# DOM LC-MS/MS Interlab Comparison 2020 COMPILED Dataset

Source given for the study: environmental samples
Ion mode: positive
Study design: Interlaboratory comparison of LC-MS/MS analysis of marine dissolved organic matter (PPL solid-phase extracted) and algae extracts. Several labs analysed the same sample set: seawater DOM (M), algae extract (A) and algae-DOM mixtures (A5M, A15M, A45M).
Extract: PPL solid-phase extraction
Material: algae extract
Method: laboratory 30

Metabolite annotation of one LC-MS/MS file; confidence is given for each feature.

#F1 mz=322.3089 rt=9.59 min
69.0695 1 C5H9+
72.0804 27 C4H10N+
81.0693 2 C6H9+
86.0959 8 C5H12N+
95.0850 2 C7H11+
98.0959 1 C6H12N+
109.1007 1 C8H13+
165.0902 1
196.2052 3 C13H26N+ loss of C8H14O
210.2205 16 C14H28N+ loss of C7H12O
290.1771 3
291.1942 2
322.3088 100 C21H40NO+ (precursor)
Annotation: The ion is C21H40NO+.

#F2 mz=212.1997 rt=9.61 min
55.0543 16 C4H7+ loss of C9H19NO
57.0699 20 C4H9+ loss of C9H17NO
67.0540 10 C5H7+ loss of C8H19NO
69.0696 56 C5H9+ loss of C8H17NO
71.0488 7 C4H7O+ loss of C9H19N
71.0852 13 C5H11+ loss of C8H15NO
72.0805 6 C4H10N+ loss of C9H16O
81.0695 25 C6H9+ loss of C7H17NO
83.0851 51 C6H11+ loss of C7H15NO
85.0643 10 C5H9O+ loss of C8H17N
86.0596 16 C4H8NO+ loss of C9H18
93.0694 15 C7H9+ loss of C6H17NO
95.0850 34 C7H11+ loss of C6H15NO
97.0643 27 C6H9O+ loss of C7H17N
97.1007 59 C7H13+ loss of C6H13NO
100.0752 24 C5H10NO+ loss of C8H16
107.0850 23 C8H11+ loss of C5H15NO
109.1006 15 C8H13+ loss of C5H13NO
111.0798 19 C7H11O+ loss of C6H15N
111.1162 25 C8H15+ loss of C5H11NO
114.0908 22 C6H12NO+ loss of C7H14
121.1005 32
123.1159 7 C9H15+ loss of C4H11NO
125.0954 13 C8H13O+ loss of C5H13N
128.1063 12 C7H14NO+ loss of C6H12
135.1161 24 C10H15+ loss of C3H11NO
139.1109 9 C9H15O+ loss of C4H11N
142.1222 6 C8H16NO+ loss of C5H10
149.1317 9 C11H17+ loss of C2H9NO
152.1058 7
170.1892 6 C11H24N+ loss of C2H2O
177.1629 61 C13H21+ loss of H2O + NH3
184.1325 9
195.1372 9
195.1734 41 C13H23O+ loss of NH3
212.1996 100 C13H26NO+ (precursor)
Annotation: The ion is C13H26NO+.

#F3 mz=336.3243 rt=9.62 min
58.0651 35 C3H8N+
81.0694 3 C6H9+
86.0960 13 C5H12N+
95.0850 3 C7H11+
196.2050 62 C13H26N+ loss of C9H16O
210.2205 4 C14H28N+ loss of C8H14O
236.2361 4 C16H30N+ loss of C6H12O
336.3242 100 C22H42NO+ (precursor)
Annotation: The ion is C22H42NO+.

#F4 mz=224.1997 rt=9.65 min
86.0959 12 C5H12N+ loss of C9H14O
93.0694 6 C7H9+ loss of C7H17NO
121.0641 3 C8H9O+ loss of C6H17N
121.1005 15 C9H13+ loss of C5H13NO
138.1270 76 C9H16N+ loss of C5H10O
165.0537 7
224.1996 100 C14H26NO+ (precursor)
Annotation: Ion C14H26NO+, likely [M+H]+ of C14H25NO; structure open.

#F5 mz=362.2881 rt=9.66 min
57.0699 28 C4H9+
67.0540 12 C5H7+
69.0695 14 C5H9+
81.0695 24 C6H9+
83.0850 17 C6H11+
93.0692 8 C7H9+
95.0850 28 C7H11+
97.1006 19 C7H13+
107.0847 7 C8H11+
109.1007 29 C8H13+
111.0794 8 C7H11O+
111.1164 8 C8H15+
113.0953 7 C7H13O+
119.0851 10 C9H11+
121.1001 9 C9H13+
123.0797 6 C8H11O+
123.1162 11 C9H15+
125.0954 11 C8H13O+
127.1110 38 C8H15O+
133.1004 13 C10H13+
135.1161 9 C10H15+
137.0954 6 C9H13O+
147.1155 6 C11H15+
151.1111 9 C10H15O+
151.1471 6 C11H19+
161.1317 6 C12H17+
165.0902 10 C10H13O2+ loss of C9H27NO3
189.1108 7 C9H17O4+ loss of C10H23NO
215.1262 7
217.1936 13 C16H25+ loss of C3H15NO5
235.2043 12 C16H27O+ loss of C3H13NO4
253.2159 8
271.2255 22 C16H31O3+ loss of C3H9NO2
327.2515 100 C19H35O4+ loss of H2O + NH3
330.2751 12
344.2206 6
Annotation: Ion C19H40NO5+, likely [M+NH4]+ of C19H36O5; structure open.

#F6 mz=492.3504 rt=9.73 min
57.0699 4 C4H9+
60.0443 58 C2H6NO+
67.0541 7 C5H7+
69.0696 6 C5H9+
72.0441 5 C3H6NO+
81.0694 15 C6H9+
83.0851 9 C6H11+
84.0440 6 C4H6NO+
85.0280 14 C4H5O2+
95.0849 17 C7H11+
97.1008 10 C7H13+
102.0545 14 C4H8NO2+
107.0849 4 C8H11+
109.1006 10 C8H13+
113.0227 23 C5H5O3+
121.1006 4 C9H13+
123.1164 4 C9H15+
125.0956 6 C8H13O+
131.0334 8 C5H7O4+
155.0329 14 C7H7O4+
172.0599 10 C7H10NO4+
173.0435 15 C7H9O5+
240.2677 4 C16H34N+
254.2831 10 C17H36N+
266.2824 14 C18H36N+
284.2932 90 C18H38NO+
302.3038 83 C18H40NO2+ loss of C7H10O6
308.2931 9 C20H38NO+ loss of C5H12O7
326.3036 22 C20H40NO2+ loss of C5H10O6
344.3147 14 C20H42NO3+ loss of C5H8O5
367.3068 19
438.3217 6
456.3298 21 C25H46NO6+ loss of 2 H2O
457.2775 4
474.3409 22 C25H48NO7+ loss of H2O
492.3513 100 C25H50NO8+ (precursor)
Annotation: Ion C25H50NO8+, likely [M+H]+ of C25H49NO8; structure open.

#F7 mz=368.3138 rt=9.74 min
57.0699 6 C4H9+
67.0540 8 C5H7+
69.0696 5 C5H9+
81.0694 15 C6H9+
83.0851 7 C6H11+
85.1007 5 C6H13+
93.0694 8 C7H9+
95.0850 17 C7H11+
107.0849 8 C8H11+
109.1007 10 C8H13+
113.0954 6 C7H13O+
121.1006 10 C9H13+
123.1160 5 C9H15+
133.1004 5 C10H13+
135.1161 7 C10H15+
147.1160 4 C11H15+
149.1320 4 C11H17+
158.1167 5 C8H16NO2+
165.1265 6 C11H17O+
221.1891 7 C15H25O+ loss of C7H17NO2
222.2204 26 C15H28N+ loss of C7H14O3
268.2258 100 C16H30NO2+ loss of C6H12O
282.2410 7 C17H32NO2+ loss of C5H10O
333.2770 66 C22H37O2+ loss of H2O + NH3
350.3033 22 C22H40NO2+ loss of H2O
351.2874 42 C22H39O3+ loss of NH3
368.3190 8
Annotation: The ion is C22H42NO3+.

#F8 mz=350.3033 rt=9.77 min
55.0543 7 C4H7+
57.0699 11 C4H9+
67.0540 25 C5H7+
69.0696 16 C5H9+
71.0852 7 C5H11+
72.0804 19
79.0538 12 C6H7+
81.0695 37 C6H9+
83.0850 12 C6H11+
86.0959 13
93.0694 25 C7H9+
95.0850 40 C7H11+
97.0642 7 C6H9O+
97.1008 9 C7H13+
105.0694 11 C8H9+
107.0850 21 C8H11+
109.1006 25 C8H13+
119.0849 9 C9H11+
121.1005 33 C9H13+
123.1161 10 C9H15+
133.1004 10 C10H13+
135.1160 14 C10H15+
139.1110 7 C9H15O+
147.1161 12 C11H15+
149.1317 13 C11H17+
161.1316 7 C12H17+ loss of C10H23NO2
163.1472 7 C12H19+ loss of C10H21NO2
184.1323 32 C10H18NO2+ loss of C12H22
196.2050 41 C13H26N+ loss of C9H14O2
207.1731 7 C14H23O+ loss of C8H17NO
210.2206 13 C14H28N+ loss of C8H12O2
297.2549 6
315.2665 23 C22H35O+ loss of H2O + NH3
332.3123 8
333.2770 100 C22H37O2+ loss of NH3
350.3029 19 C22H40NO2+ (precursor)
Annotation: The ion is C22H40NO2+. May be an in-source fragment of F7.
